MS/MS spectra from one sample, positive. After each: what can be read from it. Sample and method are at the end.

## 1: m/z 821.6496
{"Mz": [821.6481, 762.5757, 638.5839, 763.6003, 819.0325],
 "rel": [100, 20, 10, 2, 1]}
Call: Assigned ions: 763.6003 C44H85NaO6P+, 762.5757 C43H82NNaO6P+. Ion C46H91N2NaO6P+, likely [M+Na]+ of C46H91N2O6P; structure open. Likely class: Sphingolipids. (p = 0.98). RT 7.8 min.

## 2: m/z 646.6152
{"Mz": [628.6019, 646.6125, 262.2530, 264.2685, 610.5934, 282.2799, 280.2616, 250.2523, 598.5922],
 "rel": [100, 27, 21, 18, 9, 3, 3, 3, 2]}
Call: Peaks explained: 628.6019 C42H78NO2+, 264.2685 C18H34N+, 262.2530 C18H32N+. Ion C42H80NO3+, likely [M+H]+ of C42H79NO3; structure open. Likely class: Sphingolipids. (p = 0.99). RT 8.2 min.

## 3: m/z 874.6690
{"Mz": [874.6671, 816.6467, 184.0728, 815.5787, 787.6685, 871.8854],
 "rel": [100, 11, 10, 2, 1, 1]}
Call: Assigned ions: 787.6685 C50H92O4P+, 184.0728 C5H15NO4P+. ether phosphatidylcholine; PC O-44:7; C52H92NO7P; [M+H]+. RT 8.1 min.

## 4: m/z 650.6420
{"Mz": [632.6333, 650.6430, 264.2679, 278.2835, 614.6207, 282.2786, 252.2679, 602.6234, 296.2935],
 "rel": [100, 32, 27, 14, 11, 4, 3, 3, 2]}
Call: Fragment formulas: 632.6333 C42H82NO2+, 614.6207 C42H80NO+, 282.2786 C18H36NO+, 278.2835 C19H36N+, 264.2679 C18H34N+. Ion C42H84NO3+, likely [M+H]+ of C42H83NO3; structure open. Likely class: Sphingolipids. (p = 0.99). RT 8.8 min.

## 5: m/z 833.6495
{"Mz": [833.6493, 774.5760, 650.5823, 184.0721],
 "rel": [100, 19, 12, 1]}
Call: Lipid SM 42:3;O2 (C47H91N2O6P, [M+Na]+); chains and positions are not fixed. (p = 1.00). RT 7.5 min.

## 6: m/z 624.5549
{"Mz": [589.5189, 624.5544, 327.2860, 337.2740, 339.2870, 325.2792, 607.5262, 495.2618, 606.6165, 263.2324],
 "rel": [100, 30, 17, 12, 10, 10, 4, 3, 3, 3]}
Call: Fragment formulas: 589.5189 C38H69O4+, 339.2870 C21H39O3+, 337.2740 C21H37O3+. Tentative composition C38H74NO5+. RT 7.9 min.

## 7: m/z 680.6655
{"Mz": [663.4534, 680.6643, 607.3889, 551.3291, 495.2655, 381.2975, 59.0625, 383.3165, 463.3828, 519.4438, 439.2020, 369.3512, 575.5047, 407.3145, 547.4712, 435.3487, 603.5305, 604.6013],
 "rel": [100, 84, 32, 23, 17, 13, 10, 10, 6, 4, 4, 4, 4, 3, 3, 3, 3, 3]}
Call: Unknown. RT 8.5 min.

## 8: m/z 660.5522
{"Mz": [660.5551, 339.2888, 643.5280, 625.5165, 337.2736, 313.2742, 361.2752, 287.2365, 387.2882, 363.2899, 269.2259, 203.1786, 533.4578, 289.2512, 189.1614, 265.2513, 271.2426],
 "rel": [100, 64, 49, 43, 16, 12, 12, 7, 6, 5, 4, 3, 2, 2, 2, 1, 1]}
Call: Fragment formulas: 643.5280 C41H71O5+, 625.5165 C41H69O4+, 339.2888 C21H39O3+. Fragments are those of a diacylglycerol. Mass fits DG 38:5, C41H70O5, as [M+NH4]+. RT 7.6 min.

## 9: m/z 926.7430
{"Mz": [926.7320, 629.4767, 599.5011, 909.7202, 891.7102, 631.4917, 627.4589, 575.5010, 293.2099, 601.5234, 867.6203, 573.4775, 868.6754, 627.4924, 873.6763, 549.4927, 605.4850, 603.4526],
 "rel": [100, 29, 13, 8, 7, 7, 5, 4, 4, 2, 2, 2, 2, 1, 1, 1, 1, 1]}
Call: The ion is C55H101NNaO8+. This ion alone may not settle the call. (p = 0.96). RT 8.5 min.

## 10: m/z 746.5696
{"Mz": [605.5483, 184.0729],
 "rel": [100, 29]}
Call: Peaks explained: 605.5483 C39H73O4+, 184.0729 C5H15NO4P+. The ion is C41H81NO8P+. Likely class: Glycerophospholipids. (p = 0.97). RT 7.5 min.

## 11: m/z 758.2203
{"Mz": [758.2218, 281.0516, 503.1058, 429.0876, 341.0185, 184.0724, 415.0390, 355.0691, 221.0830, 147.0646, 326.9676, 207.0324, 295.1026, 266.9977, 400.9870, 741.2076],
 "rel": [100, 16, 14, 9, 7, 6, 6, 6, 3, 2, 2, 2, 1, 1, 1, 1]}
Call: No annotation. RT 8.5 min.

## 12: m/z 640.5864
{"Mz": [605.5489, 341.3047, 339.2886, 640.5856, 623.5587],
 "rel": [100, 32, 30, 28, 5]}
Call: Peaks explained: 605.5489 C39H73O4+, 341.3047 C21H41O3+, 339.2886 C21H39O3+. Ion C39H78NO5+, likely [M+NH4]+ of C39H74O5; structure open. Likely class: Glycerolipids. (p = 1.00). RT 8.5 min.

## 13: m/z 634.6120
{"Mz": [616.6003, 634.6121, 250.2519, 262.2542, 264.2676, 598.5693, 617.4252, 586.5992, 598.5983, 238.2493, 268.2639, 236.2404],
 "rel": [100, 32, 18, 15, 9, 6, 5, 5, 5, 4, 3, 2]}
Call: Fragments: 616.6003 C41H78NO2+, 262.2542 C18H32N+, 250.2519 C17H32N+. Ion C41H80NO3+, likely [M+H]+ of C41H79NO3; structure open. (p = 0.97). RT 8.3 min.

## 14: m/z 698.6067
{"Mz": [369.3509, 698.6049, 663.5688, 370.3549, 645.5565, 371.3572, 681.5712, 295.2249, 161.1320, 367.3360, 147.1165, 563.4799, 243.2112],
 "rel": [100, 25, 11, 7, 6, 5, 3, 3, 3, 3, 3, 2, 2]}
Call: Fragment formulas: 663.5688 C45H75O3+, 645.5565 C45H73O2+, 369.3509 C27H45+. Ion C45H80NO4+, likely [M+NH4]+ of C45H76O4; structure open. Likely class: Steroids and steroid derivatives. (p = 0.93). RT 8.7 min.

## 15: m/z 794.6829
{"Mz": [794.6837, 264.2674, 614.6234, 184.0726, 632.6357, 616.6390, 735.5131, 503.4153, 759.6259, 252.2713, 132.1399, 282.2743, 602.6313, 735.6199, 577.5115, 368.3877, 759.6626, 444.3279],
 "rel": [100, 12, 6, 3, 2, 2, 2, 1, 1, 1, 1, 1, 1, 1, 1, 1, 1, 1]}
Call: Fragment formulas: 632.6357 C42H82NO2+, 616.6390 C42H82NO+, 614.6234 C42H80NO+, 264.2674 C18H34N+. Ion C48H92NO7+, likely [M+H-H2O]+ of C48H93NO8; structure open. (p = 0.96). RT 8.4 min.

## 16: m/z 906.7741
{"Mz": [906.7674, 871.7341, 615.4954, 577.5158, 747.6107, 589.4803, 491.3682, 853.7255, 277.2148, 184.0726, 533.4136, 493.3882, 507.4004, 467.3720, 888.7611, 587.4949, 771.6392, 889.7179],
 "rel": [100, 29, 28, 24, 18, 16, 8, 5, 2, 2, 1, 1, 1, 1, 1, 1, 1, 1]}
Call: Fragment formulas: 871.7341 C55H99O7+, 747.6107 C46H83O7+, 577.5158 C37H69O4+. Ion C55H104NO8+; neutral C55H100O8, RDBE 6; structure open. RT 8.8 min.

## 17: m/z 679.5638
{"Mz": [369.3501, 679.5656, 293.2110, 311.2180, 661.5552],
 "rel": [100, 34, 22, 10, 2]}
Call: Fragment formulas: 369.3501 C27H45+, 293.2110 C18H29O3+. The ion is C45H75O4+. Likely class: Steroids and steroid derivatives. (p = 0.98). RT 8.7 min.

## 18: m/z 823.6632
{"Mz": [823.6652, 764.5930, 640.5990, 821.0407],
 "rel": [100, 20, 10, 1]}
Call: Ion C46H93N2NaO6P+, likely [M+Na]+ of C46H93N2O6P; structure open. (p = 0.99). RT 8.3 min.

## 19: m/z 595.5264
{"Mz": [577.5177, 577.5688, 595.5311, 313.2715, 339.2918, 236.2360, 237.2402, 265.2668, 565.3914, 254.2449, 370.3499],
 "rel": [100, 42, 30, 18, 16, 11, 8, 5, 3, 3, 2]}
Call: Main product ions: 577.5177 C37H69O4+, 313.2715 C19H37O3+. Ion C37H71O5+, likely [M+H]+ of C37H70O5; structure open. (p = 1.00). RT 8.1 min.

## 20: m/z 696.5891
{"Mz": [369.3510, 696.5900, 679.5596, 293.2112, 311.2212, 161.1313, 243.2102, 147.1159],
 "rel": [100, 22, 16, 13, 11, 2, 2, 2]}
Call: Peaks explained: 369.3510 C27H45+, 311.2212 C18H31O4+, 293.2112 C18H29O3+. Ion C45H78NO4+, likely [M+NH4]+ of C45H74O4; structure open. Likely class: Steroids and steroid derivatives. (p = 0.99). RT 8.7 min.

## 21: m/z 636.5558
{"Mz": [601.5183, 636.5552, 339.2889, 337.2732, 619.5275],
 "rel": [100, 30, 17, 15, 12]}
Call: Fragments: 601.5183 C39H69O4+, 339.2889 C21H39O3+, 337.2732 C21H37O3+. Ion C39H74NO5+, likely [M+NH4]+ of C39H70O5; structure open. (p = 0.99). RT 7.8 min.

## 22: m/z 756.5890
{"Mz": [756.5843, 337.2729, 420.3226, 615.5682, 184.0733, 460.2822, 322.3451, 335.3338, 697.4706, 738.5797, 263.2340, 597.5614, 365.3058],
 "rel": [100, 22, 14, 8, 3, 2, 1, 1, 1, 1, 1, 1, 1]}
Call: Fragment formulas: 420.3226 C22H47NO4P+, 337.2729 C21H37O3+. The ion is C43H83NO7P+. Likely class: Glycerophospholipids. (p = 1.00). RT 8.0 min.

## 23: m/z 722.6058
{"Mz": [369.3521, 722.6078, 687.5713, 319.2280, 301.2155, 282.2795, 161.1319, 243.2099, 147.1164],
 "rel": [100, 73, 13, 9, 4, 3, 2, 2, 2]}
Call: Lipid CE 20:4;O2 (C47H76O4, [M+NH4]+); chains and positions are not fixed. (p = 0.93). RT 8.5 min.

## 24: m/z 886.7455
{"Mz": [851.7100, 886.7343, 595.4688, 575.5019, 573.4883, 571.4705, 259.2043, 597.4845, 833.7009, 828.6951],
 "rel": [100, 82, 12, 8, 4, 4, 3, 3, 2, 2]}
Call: Assigned ions: 851.7100 C55H95O6+, 575.5019 C37H67O4+, 573.4883 C37H65O4+. Tentative composition C55H100NO7+. RT 8.8 min.

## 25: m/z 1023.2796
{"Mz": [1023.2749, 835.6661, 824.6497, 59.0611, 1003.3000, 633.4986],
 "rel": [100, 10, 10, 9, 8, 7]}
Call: Not annotated. RT 8.3 min.

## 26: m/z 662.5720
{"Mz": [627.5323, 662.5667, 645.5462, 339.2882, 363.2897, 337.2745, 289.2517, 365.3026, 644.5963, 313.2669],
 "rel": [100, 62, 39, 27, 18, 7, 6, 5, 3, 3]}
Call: Fragment formulas: 645.5462 C41H73O5+, 627.5323 C41H71O4+, 363.2897 C23H39O3+, 339.2882 C21H39O3+. Fragments are those of a diacylglycerol. Mass fits DG 18:1_20:3, C41H72O5, as [M+NH4]+. Chain lengths come from the fragments; sn-positions and double-bond positions are open. RT 7.9 min.

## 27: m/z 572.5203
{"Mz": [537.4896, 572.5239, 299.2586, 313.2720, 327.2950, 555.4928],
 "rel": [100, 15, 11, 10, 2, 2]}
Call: Fragment formulas: 537.4896 C34H65O4+, 313.2720 C19H37O3+, 299.2586 C18H35O3+. Tentative composition C34H70NO5+. RT 7.7 min.

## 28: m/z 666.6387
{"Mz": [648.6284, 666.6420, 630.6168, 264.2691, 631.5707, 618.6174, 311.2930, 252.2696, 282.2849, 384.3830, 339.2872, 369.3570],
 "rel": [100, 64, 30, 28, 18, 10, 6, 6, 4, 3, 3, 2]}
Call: Fragments: 648.6284 C42H82NO3+, 630.6168 C42H80NO2+, 618.6174 C41H80NO2+, 264.2691 C18H34N+. Lipid Cer 42:1;O3 (C42H83NO4, [M+H]+); chains and positions are not fixed. (p = 0.98). RT 8.7 min.

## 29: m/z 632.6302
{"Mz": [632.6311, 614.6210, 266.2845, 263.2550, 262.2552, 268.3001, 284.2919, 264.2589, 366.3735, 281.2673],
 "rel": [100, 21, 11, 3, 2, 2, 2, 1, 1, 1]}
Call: Fragments: 614.6210 C42H80NO+, 366.3735 C24H48NO+, 268.3001 C18H38N+, 266.2845 C18H36N+. The ion is C42H82NO2+. (p = 1.00). RT 8.6 min.

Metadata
Study design: Aedes albopictus were reared under short-day (diapause-inducing) or long-day (diapause-averting) photoperiod. Eggs were snap-frozen 11 days after oviposition. The study compares metabolomic and lipidomic profiles of diapausing and non-diapausing eggs.
This injection: method: QTOF positive mode; material: pooled human plasma standard; run type: standard
Dataset: Metabolomics Workbench ST000722 - GNPS - Metabolomics of Diapause in Aedes albopictus
Keywords: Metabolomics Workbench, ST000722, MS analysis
